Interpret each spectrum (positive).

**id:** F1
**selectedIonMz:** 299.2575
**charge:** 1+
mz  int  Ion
81.071  40
91.054  34  C7H7+
95.086  100  C7H11+
105.070  48  C8H9+
107.086  62  C8H11+
109.102  65  C8H13+
119.086  24  C9H11+
121.104  24
123.118  74  C9H15+
133.102  43
141.128  43  C9H17O+
147.117  34  C11H15+
245.225  28  C18H29+
253.250  24
Annotation: The ion is C18H35O3+. Estimated probability 1.00. Observed at 7.2 min.

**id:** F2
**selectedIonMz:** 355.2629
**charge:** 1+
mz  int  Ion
107.086  30  C8H11+
119.085  37  C9H11+
131.086  29  C10H11+
133.101  28  C10H13+
145.102  70  C11H13+
147.115  35
157.102  40  C12H13+
159.116  45  C12H15+
169.101  35  C13H13+
171.115  34
185.134  49
211.151  46
213.164  48  C16H21+
355.263  100  C24H35O2+ (precursor)
Annotation: The ion is C24H35O2+. Estimated probability 0.99. Observed at 5.2 min.

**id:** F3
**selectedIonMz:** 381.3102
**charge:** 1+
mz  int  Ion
135.082  23
147.079  23  C10H11O+
151.074  51  C9H11O2+
163.074  62  C10H11O2+
175.112  15  C12H15O+
177.090  12  C11H13O2+
191.105  13
247.201  22  C12H27N2O3+
257.188  32
275.200  40
292.228  28  C18H30NO2+
346.274  100  C22H36NO2+
363.303  73  C22H39N2O2+
364.309  17
Annotation: Ion formula probably C22H41N2O3+. Estimated probability 0.55. Observed at 5.1 min.

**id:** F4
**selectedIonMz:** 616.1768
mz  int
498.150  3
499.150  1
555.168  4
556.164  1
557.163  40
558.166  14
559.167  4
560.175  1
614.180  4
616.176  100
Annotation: No confident match or formula. Observed at 5.5 min.

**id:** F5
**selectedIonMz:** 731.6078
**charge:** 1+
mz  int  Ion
184.074  100  C5H15NO4P+
184.888  7
185.076  8
264.266  25
282.282  13
300.294  6
399.991  5
401.206  5
506.485  6
554.511  39
555.511  8
572.523  15
573.531  6
731.599  5  C41H84N2O6P+ (precursor)
Annotation: Lipid: SM 36:1;O2 (C41H83N2O6P, [M+H]+). Observed at 9.2 min.

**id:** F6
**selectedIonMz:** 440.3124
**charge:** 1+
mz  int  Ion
116.069  14
119.084  9
121.102  10  C9H13+
156.047  27
161.135  11
175.148  10  C13H19+
189.166  15
202.054  11
240.269  15  C16H34N+
281.226  9  C21H29+
298.253  100  C21H32N+
299.256  14
424.291  9
440.317  10  C26H43NNaO3+ (precursor)
Annotation: The ion is C26H43NNaO3+. Another ion of the same compound would help confirm this. Estimated probability 0.92. Observed at 8.0 min.

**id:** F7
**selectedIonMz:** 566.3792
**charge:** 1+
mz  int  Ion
159.077  45  C6H11N2O3+
209.130  15
213.162  16
241.116  26
319.241  31
320.246  23  C19H32N2O2+•
337.251  85
338.253  19
469.345  22
495.323  100  C30H43N2O4+
496.325  24
512.348  19  C30H46N3O4+
513.335  18  C30H45N2O5+
530.362  14
Annotation: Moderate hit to Citrulline-CA, CC(CCC(=O)NC(CCCNC(N)=O)C(=O)O)C1CCC2C3C(O)CC4CC(O)CCC4(C)C3CC(O)C12C; C30H51N3O7 as [M+H]+. The formula is firmer than the structure. Observed at 4.6 min.

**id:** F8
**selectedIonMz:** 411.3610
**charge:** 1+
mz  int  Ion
95.087  86
109.102  92  C8H13+
121.101  60  C9H13+
133.101  90  C10H13+
135.117  81  C10H15+
147.117  61  C11H15+
149.133  59  C11H17+
161.132  87  C12H17+
175.148  86  C13H19+
189.163  85  C14H21+
191.179  72  C14H23+
201.164  65  C15H21+
203.179  100  C15H23+
243.208  53
Annotation: Likely formula C29H46O ([M+H]+, ion C29H47O+). Class: Prenol lipids. Estimated probability 0.83. Observed at 8.1 min.
Candidates for C29H46O [M+H]+, with the chance of each: CC1(C)CCC2CCC3(C)C(=CCC4C5(C)CCC(=O)C(C)(C)C5CCC43C)C2C1, p=29%; CC1CCC2(C)CCC3(C)C(=CCC4C5(C)CCC(=O)C(C)C5CCC43C)C2C1C, p=3%; other, p=68%

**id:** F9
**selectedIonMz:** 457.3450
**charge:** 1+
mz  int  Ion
116.053  8  C5H10NS+
140.105  8
172.078  13
240.267  25  C16H34N+
264.267  7  C18H34N+
281.229  9  C18H33S+
298.256  100  C18H36NS+
299.260  21
300.254  5  C17H34NO3+
308.330  9  C21H42N+
354.337  14  C22H44NO2+
355.340  5
411.336  5
457.343  21  C25H49N2O3S+ (precursor)
Annotation: Likely formula C25H48N2O3S ([M+H]+, ion C25H49N2O3S+). Estimated probability 0.97. Observed at 8.7 min.

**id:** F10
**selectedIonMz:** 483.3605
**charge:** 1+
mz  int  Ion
97.012  5
120.081  8  C8H10N+
140.105  7
172.082  12
266.287  21
281.230  6  C18H33S+
290.285  5  C20H36N+
307.247  10  C20H35S+
324.270  100  C20H38NS+
325.275  19
334.344  10
380.352  21  C24H46NO2+
437.359  5
483.359  35  C27H51N2O3S+ (precursor)
Annotation: Likely formula C27H50N2O3S ([M+H]+, ion C27H51N2O3S+). Class: Carboxylic acids and derivatives. Estimated probability 0.91. Observed at 8.7 min.

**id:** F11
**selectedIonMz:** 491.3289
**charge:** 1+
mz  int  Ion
120.081  19  C8H10N+
166.086  6  C9H12NO2+
174.089  9
206.063  15  C11H12NOS+
238.252  5  C16H32N+
240.268  26  C16H34N+
264.268  8  C18H34N+
281.231  12  C18H33S+
298.256  100  C18H36NS+
299.259  11
374.289  5  C24H40NS+
388.319  19  C25H42NO2+
389.328  5
491.329  26  C28H47N2O3S+ (precursor)
Annotation: Likely formula C28H46N2O3S ([M+H]+, ion C28H47N2O3S+). Estimated probability 0.97. Observed at 8.7 min.
Candidates for C28H46N2O3S [M+H]+, with the chance of each: CCCCCCCCCCCCCCCC1NC(C(=O)NC(Cc2ccccc2)C(=O)O)CS1 (in silico), p=19%; other, p=81%

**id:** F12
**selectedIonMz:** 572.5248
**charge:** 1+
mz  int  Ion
252.267  7  C17H34N+
264.268  45  C18H34N+
265.255  41
266.252  8
270.278  10  C17H36NO+
272.261  18
282.280  100  C18H36NO+
283.253  8
283.277  13
300.289  61  C18H38NO2+
518.482  14
536.501  10  C34H66NO3+
554.512  38  C34H68NO4+
555.520  10
Annotation: Likely formula C34H69NO5 ([M+H]+, ion C34H70NO5+). Estimated probability 0.94. Observed at 9.8 min.

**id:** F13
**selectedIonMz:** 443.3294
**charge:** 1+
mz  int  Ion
116.052  7
126.091  6  C7H12NO+
158.063  25  C7H12NOS+
238.254  5  C16H32N+
240.267  33
255.214  8  C16H31S+
264.266  8
281.240  5
294.314  6  C20H40N+
298.255  100  C18H36NS+
299.259  17
340.321  7  C21H42NO2+
397.321  5
443.330  16  C24H47N2O3S+ (precursor)
Annotation: Likely formula C24H46N2O3S ([M+H]+, ion C24H47N2O3S+). Class: Carboxylic acids and derivatives. Estimated probability 0.96. Observed at 8.6 min.
Candidates for C24H46N2O3S [M+H]+, with the chance of each: CCCCCCCCCCCCCCCC1NC(C(=O)NC(C(=O)O)C(C)C)CS1 (in silico), p=17%; CCCCCCCCC=CCCCCCCNC(CS)C(=O)NC(C(=O)O)C(C)C (in silico), p=6%; other, p=77%

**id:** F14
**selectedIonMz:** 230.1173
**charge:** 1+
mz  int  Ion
115.055  4  C9H7+
128.063  7
129.071  13  C10H9+
141.070  18  C11H9+
143.078  4
156.081  27  C11H10N+
169.088  8
170.058  6
184.076  62  C12H10NO+
184.111  52  C13H14N+
185.079  5
185.113  9
212.107  100  C14H14NO+
213.108  21
Annotation: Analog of 2-hydroxy-1-phenyl-5,6,7,8-tetrahydropyrrolizin-3-one (O=C1C(=O)N2CCCC2C1c1ccccc1); mass difference +14.0157, +CH2. That gives C14H15NO2 ([M+H]+). Suggests one more CH2 (methylated form or homolog). Treat the relationship as a lead only. Observed at 4.8 min.

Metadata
Organism: Mus musculus
Instrument: impact
Study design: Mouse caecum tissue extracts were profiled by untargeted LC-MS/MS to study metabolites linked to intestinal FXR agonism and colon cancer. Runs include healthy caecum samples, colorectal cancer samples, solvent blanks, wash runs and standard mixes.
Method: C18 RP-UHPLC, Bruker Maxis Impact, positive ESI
Material: caecum tissue
Health: healthy
Extract: methanol-water (1:1)
Study: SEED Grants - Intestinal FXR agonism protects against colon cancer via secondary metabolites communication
Tags: SEED Grants, Mouse, GNPS, Metabolomics
